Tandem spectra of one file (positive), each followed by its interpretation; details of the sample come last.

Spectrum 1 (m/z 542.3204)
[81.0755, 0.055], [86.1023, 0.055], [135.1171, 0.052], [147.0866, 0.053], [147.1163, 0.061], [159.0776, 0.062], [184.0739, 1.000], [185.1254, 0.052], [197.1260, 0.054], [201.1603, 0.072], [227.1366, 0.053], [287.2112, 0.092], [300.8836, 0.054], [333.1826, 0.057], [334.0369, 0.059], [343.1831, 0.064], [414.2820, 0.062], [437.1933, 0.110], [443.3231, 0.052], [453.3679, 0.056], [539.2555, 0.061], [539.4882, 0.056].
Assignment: Composition C28H49NO7P+; not identified further. Likely class: Glycerophospholipids. (p = 0.96). It comes off at 6.0 min.
Annotated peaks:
- 135.1171: C10H15+
- 147.1163: C11H15+
- 184.0739: C5H15NO4P+
- 333.1826: C16H30O5P+

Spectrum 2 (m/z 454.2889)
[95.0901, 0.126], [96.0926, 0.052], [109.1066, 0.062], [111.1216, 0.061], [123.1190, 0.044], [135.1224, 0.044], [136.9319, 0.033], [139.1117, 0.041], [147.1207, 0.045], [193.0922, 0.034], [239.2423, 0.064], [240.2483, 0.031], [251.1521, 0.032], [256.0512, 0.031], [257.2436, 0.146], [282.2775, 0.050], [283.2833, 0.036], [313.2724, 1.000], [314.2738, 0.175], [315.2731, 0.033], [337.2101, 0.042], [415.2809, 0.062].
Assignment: [M+H]+ of LPE 16:0, C21H44NO7P (rule-based lipid annotation). It comes off at 6.4 min.
Annotated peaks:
- 139.1117: C9H15O+

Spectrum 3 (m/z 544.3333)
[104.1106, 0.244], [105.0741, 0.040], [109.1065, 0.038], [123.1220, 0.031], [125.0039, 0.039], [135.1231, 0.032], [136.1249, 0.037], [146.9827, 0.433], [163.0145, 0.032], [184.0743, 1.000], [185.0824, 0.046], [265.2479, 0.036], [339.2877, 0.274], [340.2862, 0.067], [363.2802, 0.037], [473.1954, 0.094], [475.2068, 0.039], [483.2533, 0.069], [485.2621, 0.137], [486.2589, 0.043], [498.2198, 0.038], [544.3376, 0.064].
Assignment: Composition C26H52NNaO7P+; not identified further. Likely class: Glycerophospholipids. (p = 0.95). It comes off at 6.7 min.
Annotated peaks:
- 146.9827: C2H5NaO4P+
- 339.2877: C19H40NaO3+
- 340.2862: C20H38NO3+
- 486.2589: C22H42NNaO7P+
- 544.3376: C26H52NNaO7P+ (precursor)

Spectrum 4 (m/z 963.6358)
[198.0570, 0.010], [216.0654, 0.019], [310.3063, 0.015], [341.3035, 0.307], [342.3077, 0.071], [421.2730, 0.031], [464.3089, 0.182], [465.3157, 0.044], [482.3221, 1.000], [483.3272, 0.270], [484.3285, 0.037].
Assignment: Composition C46H97N2O14P2+; not identified further. Likely class: Glycerophospholipids. (p = 0.95). It comes off at 7.2 min.

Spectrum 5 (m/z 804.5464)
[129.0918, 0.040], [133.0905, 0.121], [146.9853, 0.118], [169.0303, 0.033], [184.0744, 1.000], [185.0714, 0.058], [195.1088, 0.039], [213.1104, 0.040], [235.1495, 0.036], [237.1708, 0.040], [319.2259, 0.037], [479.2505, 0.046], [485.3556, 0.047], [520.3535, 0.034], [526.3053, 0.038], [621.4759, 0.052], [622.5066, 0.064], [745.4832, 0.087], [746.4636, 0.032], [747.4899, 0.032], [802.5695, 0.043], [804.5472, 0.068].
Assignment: C46H79NO8P+; most likely C46H78NO8P as [M+H]+. No structure assigned. Likely class: Glycerophospholipids. (p = 0.95). It comes off at 8.5 min.
Annotated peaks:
- 146.9853: C4H4O4P+
- 184.0744: C5H15NO4P+
- 745.4832: C43H70O8P+
- 804.5472: C46H79NO8P+ (precursor)

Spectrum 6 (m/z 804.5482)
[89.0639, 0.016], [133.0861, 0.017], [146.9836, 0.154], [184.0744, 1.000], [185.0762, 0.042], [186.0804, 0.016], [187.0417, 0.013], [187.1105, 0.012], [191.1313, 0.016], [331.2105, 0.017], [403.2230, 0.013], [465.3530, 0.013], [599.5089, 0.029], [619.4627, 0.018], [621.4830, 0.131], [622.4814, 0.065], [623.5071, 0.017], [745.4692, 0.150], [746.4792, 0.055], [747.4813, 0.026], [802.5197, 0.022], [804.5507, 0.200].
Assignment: Lipid PC 38:7 (C46H78NO8P, [M+H]+); chains and positions are not fixed. (p = 0.90). It comes off at 8.7 min.
Annotated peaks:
- 184.0744: C5H15NO4P+
- 622.4814: C33H69NO7P+
- 746.4792: C42H69NO8P+
- 804.5507: C46H79NO8P+ (precursor)

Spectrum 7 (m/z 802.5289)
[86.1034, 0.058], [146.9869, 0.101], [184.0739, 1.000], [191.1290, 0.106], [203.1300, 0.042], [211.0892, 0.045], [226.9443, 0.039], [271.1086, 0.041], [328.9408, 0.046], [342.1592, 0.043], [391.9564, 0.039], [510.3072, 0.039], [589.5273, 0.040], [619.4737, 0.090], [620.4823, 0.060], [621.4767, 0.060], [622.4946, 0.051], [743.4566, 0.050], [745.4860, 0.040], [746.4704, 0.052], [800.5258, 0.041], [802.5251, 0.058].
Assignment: Composition C44H78NNaO8P+; not identified further. Likely class: Glycerophospholipids. Another ion of the same compound would help confirm this. (p = 0.96). It comes off at 9.7 min.
Annotated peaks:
- 191.1290: C9H19O4+
- 271.1086: C11H21NaO4P+

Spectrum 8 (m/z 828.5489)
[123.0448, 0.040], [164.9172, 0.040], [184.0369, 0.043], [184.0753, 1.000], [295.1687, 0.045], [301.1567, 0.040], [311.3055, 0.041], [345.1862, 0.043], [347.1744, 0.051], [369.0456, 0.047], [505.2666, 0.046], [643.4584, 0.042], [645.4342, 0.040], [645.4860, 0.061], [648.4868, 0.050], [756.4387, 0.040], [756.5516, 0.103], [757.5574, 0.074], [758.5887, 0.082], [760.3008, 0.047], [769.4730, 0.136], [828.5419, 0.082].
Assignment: PC 40:9, C48H78NO8P, [M+H]+; phosphatidylcholine by its class-specific fragments. Only the total of carbons and double bonds is known. It comes off at 9.8 min.
Annotated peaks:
- 184.0369: C4H11NO5P+
- 184.0753: C12H10NO+
- 301.1567: C15H26O4P+
- 345.1862: C24H25O2+
- 645.4860: C36H70O7P+
- 757.5574: C46H78O6P+

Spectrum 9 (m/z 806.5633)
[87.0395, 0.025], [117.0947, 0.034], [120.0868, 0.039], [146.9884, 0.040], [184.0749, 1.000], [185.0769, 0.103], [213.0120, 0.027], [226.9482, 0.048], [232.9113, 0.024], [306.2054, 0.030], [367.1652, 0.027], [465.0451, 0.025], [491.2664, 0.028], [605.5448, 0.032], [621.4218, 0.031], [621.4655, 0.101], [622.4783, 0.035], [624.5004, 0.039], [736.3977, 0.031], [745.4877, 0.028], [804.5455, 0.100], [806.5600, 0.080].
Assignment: [M+H]+ of PC 38:6, C46H80NO8P (rule-based lipid annotation). It comes off at 10.0 min.
Annotated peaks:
- 621.4655: C37H66O5P+

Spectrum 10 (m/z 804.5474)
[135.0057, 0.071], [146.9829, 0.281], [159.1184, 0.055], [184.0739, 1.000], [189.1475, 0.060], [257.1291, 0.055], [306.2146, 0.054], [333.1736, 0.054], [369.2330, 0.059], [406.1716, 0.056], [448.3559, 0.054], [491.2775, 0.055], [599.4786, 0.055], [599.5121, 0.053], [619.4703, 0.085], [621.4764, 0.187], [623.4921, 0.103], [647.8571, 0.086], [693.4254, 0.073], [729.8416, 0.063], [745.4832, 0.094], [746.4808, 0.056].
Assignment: C46H79NO8P+; most likely C46H78NO8P as [M+H]+. No structure assigned. Likely class: Glycerophospholipids. (p = 0.92). It comes off at 10.1 min.
Annotated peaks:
- 184.0739: C5H15NO4P+
- 448.3559: C24H51NO4P+
- 491.2775: C24H44O8P+
- 619.4703: C34H68O7P+
- 745.4832: C43H70O8P+
- 746.4808: C42H69NO8P+

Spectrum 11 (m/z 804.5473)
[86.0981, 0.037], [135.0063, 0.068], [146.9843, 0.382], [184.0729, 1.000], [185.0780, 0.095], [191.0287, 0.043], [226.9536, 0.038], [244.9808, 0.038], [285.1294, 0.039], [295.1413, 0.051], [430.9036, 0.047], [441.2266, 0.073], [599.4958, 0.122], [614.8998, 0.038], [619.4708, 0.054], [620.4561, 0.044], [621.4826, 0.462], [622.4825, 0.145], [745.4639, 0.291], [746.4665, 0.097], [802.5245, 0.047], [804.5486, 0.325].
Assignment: C46H79NO8P+; most likely C46H78NO8P as [M+H]+. No structure assigned. Likely class: Glycerophospholipids. (p = 0.97). It comes off at 13.1 min.
Annotated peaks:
- 146.9843: C4H4O4P+
- 184.0729: C5H15NO4P+
- 804.5486: C46H79NO8P+ (precursor)

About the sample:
Organism or sample type: Mus musculus
Instrument: maXis 4G
Preparation in this study: Samples extracted with methanol-water (7:3) with sulfadimethoxine internal standard; reverse phase C18 LC-MS on a maXis qTOF, positive electrospray.
Treatment: PLT bile acid gavage
Material: caecum
Extract: methanol-water (7:3)
Study: Bile acids gavage experiment
Tags: bile acids, mice
MassIVE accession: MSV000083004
